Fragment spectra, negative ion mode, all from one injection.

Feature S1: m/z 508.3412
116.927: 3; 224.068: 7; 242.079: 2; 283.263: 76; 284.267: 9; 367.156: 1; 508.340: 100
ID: Ion C25H51NO7P-, likely [M-H]- of C25H52NO7P; structure open. Energy setting: 20.
Peak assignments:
224.068 C7H15NO5P-
283.263 C18H35O2-
508.340 C25H51NO7P- precursor
Ranked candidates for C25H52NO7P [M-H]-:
CCCCCCCCCCCCCCCCCC(=O)OCC(O)COP(=O)(O)OCCN(C)C: 0.47
none of these: 0.53

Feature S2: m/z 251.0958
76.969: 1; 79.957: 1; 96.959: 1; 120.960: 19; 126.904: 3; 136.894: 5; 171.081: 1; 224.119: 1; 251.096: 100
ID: Ion C10H19O5S-, likely [M-H]- of C10H20O5S; structure open. Class: Organic sulfonic acids and derivatives. Energy setting: 20.
Peak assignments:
96.959 HO4S-
120.960 C2HO4S-
251.096 C10H19O5S- precursor
Ranked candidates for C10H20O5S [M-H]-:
2-octoxy-2-oxoethanesulfonic acid, CCCCCCCCOC(=O)CS(=O)(=O)O: 0.47
2-(6-methylheptoxy)-2-oxoethanesulfonic acid, CC(C)CCCCCOC(=O)CS(=O)(=O)O: 0.06
CCCCC(CC)COC(=O)CS(=O)(=O)O (in silico): 0.05
none of these: 0.42

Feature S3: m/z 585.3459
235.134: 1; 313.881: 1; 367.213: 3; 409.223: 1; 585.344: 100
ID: Ion C34H49O8-, likely [M-H]- of C34H50O8; structure open. Class: Benzene and substituted derivatives. Energy setting: 15.
Peak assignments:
235.134 C14H19O3-
367.213 C20H31O6-
409.223 C22H33O7-
585.344 C34H49O8- precursor
Ranked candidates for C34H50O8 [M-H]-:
Cc1cc(CCC(=O)OCCOCCOCCOC(=O)CCc2cc(C)c(O)c(C(C)(C)C)c2)cc(C(C)(C)C)c1O: 0.30
none of these: 0.70

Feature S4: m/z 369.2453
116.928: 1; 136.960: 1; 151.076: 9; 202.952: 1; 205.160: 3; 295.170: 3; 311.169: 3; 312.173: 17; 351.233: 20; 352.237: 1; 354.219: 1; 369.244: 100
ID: Ion C24H33O3-, likely [M-H]- of C24H34O3; structure open. Energy setting: 40.
Peak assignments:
151.076 C9H11O2-
205.160 C14H21O-
295.170 C20H23O2- (loss of C4H10O)
312.173 C20H24O3-•
351.233 C24H31O2- (loss of H2O)
369.244 C24H33O3- precursor

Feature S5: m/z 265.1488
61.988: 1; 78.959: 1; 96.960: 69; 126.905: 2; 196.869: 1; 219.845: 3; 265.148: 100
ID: Ion C12H25O4S-, likely [M-H]- of C12H26O4S; structure open. Energy setting: 30.
Peak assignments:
96.960 HO4S-
265.148 C12H25O4S- precursor
Ranked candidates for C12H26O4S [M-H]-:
Dodecyl sulfate, CCCCCCCCCCCCOS(=O)(=O)O: 0.30
dodecan-5-yl hydrogen sulfate, CCCCCCCC(CCCC)OS(=O)(=O)O: 0.04
dodecan-4-yl hydrogen sulfate, CCCCCCCCC(CCC)OS(=O)(=O)O: 0.03
none of these: 0.63

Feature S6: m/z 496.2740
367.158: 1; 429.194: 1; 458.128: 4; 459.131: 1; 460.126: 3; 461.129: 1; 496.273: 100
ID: No annotation. Energy setting: 25.

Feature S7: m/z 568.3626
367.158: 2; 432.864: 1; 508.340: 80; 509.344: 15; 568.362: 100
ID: Ion formula C27H55NO9P-; adduct and structure open. Energy setting: 10.
Peak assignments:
508.340 C25H51NO7P- (loss of C2H4O2)
568.362 C27H55NO9P- precursor

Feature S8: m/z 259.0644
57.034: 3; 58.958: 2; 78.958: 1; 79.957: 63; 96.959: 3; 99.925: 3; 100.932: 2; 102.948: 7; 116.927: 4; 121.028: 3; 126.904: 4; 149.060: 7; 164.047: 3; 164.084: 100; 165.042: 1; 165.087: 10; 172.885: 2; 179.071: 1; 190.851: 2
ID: Ion C11H15O5S-, likely [M-H]- of C11H16O5S; structure open. Class: Organic sulfuric acids and derivatives. Energy setting: 50.
Peak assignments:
149.060 C9H9O2-
164.084 C10H12O2-•
Ranked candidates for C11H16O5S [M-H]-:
(2-tert-butyl-4-methoxyphenyl) hydrogen sulfate, COc1ccc(OS(=O)(=O)O)c(C(C)(C)C)c1: 0.06
COc1cc(C)c(OS(=O)(=O)O)cc1C(C)C (in silico): 0.04
none of these: 0.90

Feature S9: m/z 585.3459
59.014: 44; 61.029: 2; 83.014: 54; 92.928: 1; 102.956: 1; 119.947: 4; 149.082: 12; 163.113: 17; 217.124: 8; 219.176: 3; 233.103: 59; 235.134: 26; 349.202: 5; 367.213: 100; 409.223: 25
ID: C34H50O8, [M-H]-: Cc1cc(CCC(=O)OCCOCCOCCOC(=O)CCc2cc(C)c(O)c(C(C)(C)C)c2)cc(C(C)(C)C)c1O or an isomer (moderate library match). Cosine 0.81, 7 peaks. Energy setting: 40.
Peak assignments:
83.014 C4H3O2-
149.082 C6H13O4-
163.113 C11H15O-
233.103 C10H17O6-
235.134 C14H19O3-
367.213 C20H31O6-
409.223 C22H33O7-

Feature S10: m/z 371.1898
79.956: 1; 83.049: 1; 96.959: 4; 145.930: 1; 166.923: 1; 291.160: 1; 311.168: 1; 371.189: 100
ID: Ion formula C19H31O5S-; adduct and structure open. Energy setting: 30.
Peak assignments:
83.049 C5H7O-
96.959 HO4S-
291.160 C17H23O4- (loss of C2H8OS)
311.168 C17H27O3S- (loss of C2H4O2)
371.189 C19H31O5S- precursor

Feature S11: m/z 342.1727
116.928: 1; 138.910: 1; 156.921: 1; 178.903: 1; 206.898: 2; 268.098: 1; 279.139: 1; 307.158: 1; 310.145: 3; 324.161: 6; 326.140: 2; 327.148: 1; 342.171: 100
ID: Ion C20H24NO4-, likely [M-H]- of C20H25NO4; structure open. Energy setting: 40.
Peak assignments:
268.098 C16H14NO3- (loss of C4H10O)
279.139 C19H19O2- (loss of CH5NO2)
310.145 C19H20NO3- (loss of CH4O)
324.161 C20H22NO3- (loss of H2O)
326.140 C19H20NO4- (loss of CH4)
327.148 C19H21NO4-•
342.171 C20H24NO4- precursor

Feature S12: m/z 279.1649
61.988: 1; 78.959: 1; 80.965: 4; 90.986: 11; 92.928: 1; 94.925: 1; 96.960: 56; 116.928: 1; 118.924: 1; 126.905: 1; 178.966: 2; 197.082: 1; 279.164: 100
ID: Ion formula C13H27O4S-; adduct and structure open. Class: Organic sulfuric acids and derivatives. Energy setting: 30.
Peak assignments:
80.965 HO3S-
90.986 C2H3O2S-
96.960 HO4S-
279.164 C13H27O4S- precursor

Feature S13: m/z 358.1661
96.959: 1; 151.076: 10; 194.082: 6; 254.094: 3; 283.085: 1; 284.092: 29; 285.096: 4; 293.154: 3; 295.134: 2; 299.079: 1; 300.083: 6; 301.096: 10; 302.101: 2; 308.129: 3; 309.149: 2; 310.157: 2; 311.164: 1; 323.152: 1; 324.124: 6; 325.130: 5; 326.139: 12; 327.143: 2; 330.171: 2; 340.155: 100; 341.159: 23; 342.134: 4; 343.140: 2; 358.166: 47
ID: Ion C20H24NO5-, likely [M-H]- of C20H25NO5; structure open. Energy setting: 50.
Peak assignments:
151.076 C9H11O2-
194.082 C10H12NO3-
284.092 C16H14NO4- (loss of C4H10O)
324.124 C19H18NO4- (loss of CH6O)
326.139 C19H20NO4- (loss of CH4O)
340.155 C20H22NO4- (loss of H2O)
342.134 C19H20NO5- (loss of CH4)
358.166 C20H24NO5- precursor

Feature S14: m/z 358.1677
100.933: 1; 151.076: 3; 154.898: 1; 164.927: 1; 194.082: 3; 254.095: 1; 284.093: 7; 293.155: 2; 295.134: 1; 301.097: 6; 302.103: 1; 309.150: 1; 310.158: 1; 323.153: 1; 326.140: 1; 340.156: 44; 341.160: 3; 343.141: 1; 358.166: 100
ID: Ion C20H24NO5-, likely [M-H]- of C20H25NO5; structure open. Energy setting: 40.
Peak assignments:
151.076 C9H11O2-
194.082 C10H12NO3-
284.093 C16H14NO4- (loss of C4H10O)
301.097 C16H15NO5-•
340.156 C20H22NO4- (loss of H2O)
358.166 C20H24NO5- precursor

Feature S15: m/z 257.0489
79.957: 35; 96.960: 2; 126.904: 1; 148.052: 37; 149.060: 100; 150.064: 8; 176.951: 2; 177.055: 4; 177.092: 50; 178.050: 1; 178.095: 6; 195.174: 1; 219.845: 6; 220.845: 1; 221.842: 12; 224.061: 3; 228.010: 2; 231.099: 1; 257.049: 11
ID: Ion C11H13O5S-, likely [M-H]- of C11H14O5S; structure open. Class: Organic sulfuric acids and derivatives. Energy setting: 30.
Peak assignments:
148.052 C9H8O2-•
149.060 C9H9O2-
177.055 C10H9O3- (loss of CH4O2S)
177.092 C11H13O2- (loss of SO3)
257.049 C11H13O5S- precursor
Ranked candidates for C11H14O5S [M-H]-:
C=CCc1ccc(OS(=O)(=O)O)c(OCC)c1 (in silico): 0.10
none of these: 0.90

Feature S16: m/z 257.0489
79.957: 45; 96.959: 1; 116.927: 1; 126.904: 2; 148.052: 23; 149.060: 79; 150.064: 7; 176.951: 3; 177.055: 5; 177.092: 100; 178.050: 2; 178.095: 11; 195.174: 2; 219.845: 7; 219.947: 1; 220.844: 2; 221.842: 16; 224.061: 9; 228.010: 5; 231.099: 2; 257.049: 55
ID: Ion C11H13O5S-, likely [M-H]- of C11H14O5S; structure open. Class: Organic sulfuric acids and derivatives. Energy setting: 25.
Peak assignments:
148.052 C9H8O2-•
149.060 C9H9O2-
177.055 C10H9O3- (loss of CH4O2S)
177.092 C11H13O2- (loss of SO3)
257.049 C11H13O5S- precursor
Ranked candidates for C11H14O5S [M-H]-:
C=CCc1ccc(OS(=O)(=O)O)c(OCC)c1 (in silico): 0.10
none of these: 0.90

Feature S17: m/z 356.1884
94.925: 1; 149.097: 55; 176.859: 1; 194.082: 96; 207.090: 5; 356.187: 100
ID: Ion C21H26NO4-, likely [M-H]- of C21H27NO4; structure open. Class: Benzene and substituted derivatives. Energy setting: 40.
Peak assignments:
149.097 C10H13O-
194.082 C10H12NO3-
356.187 C21H26NO4- precursor

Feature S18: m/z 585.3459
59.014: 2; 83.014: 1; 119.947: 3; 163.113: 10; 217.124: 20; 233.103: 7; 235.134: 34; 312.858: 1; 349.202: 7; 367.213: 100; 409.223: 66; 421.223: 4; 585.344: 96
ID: Ion C34H49O8-, likely [M-H]- of C34H50O8; structure open. Class: Benzene and substituted derivatives. Energy setting: 25.
Peak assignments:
163.113 C11H15O-
217.124 C14H17O2-
233.103 C10H17O6-
235.134 C14H19O3-
349.202 C20H29O5-
367.213 C20H31O6-
409.223 C22H33O7-
421.223 C23H33O7-
585.344 C34H49O8- precursor
Ranked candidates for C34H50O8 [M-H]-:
Cc1cc(CCC(=O)OCCOCCOCCOC(=O)CCc2cc(C)c(O)c(C(C)(C)C)c2)cc(C(C)(C)C)c1O: 0.26
CCCCc1cc(CCC(=O)OCCOCCOCCOC(=O)CCc2cc(C)c(O)c(CCCC)c2)cc(C)c1O: 0.10
none of these: 0.64

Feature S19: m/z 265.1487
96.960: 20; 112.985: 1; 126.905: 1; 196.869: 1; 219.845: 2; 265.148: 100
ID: [M-H]- of C12H26O4S: Dodecyl sulfate, CCCCCCCCCCCCOS(=O)(=O)O, or an isomer much like it. Class: Organic sulfuric acids and derivatives. Energy setting: 25.
Peak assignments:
96.960 HO4S-
265.148 C12H25O4S- precursor
Ranked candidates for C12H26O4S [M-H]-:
Dodecyl sulfate, CCCCCCCCCCCCOS(=O)(=O)O: 0.91
none of these: 0.09

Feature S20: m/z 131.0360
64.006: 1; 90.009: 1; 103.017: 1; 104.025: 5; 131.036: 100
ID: Ion formula C6H3N4-; adduct and structure open. Energy setting: 30.
Peak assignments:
64.006 C3N2-•
90.009 C4N3- (loss of C2H3N)
131.036 C6H3N4- precursor

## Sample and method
Source given for the study: Homo sapiens
Title: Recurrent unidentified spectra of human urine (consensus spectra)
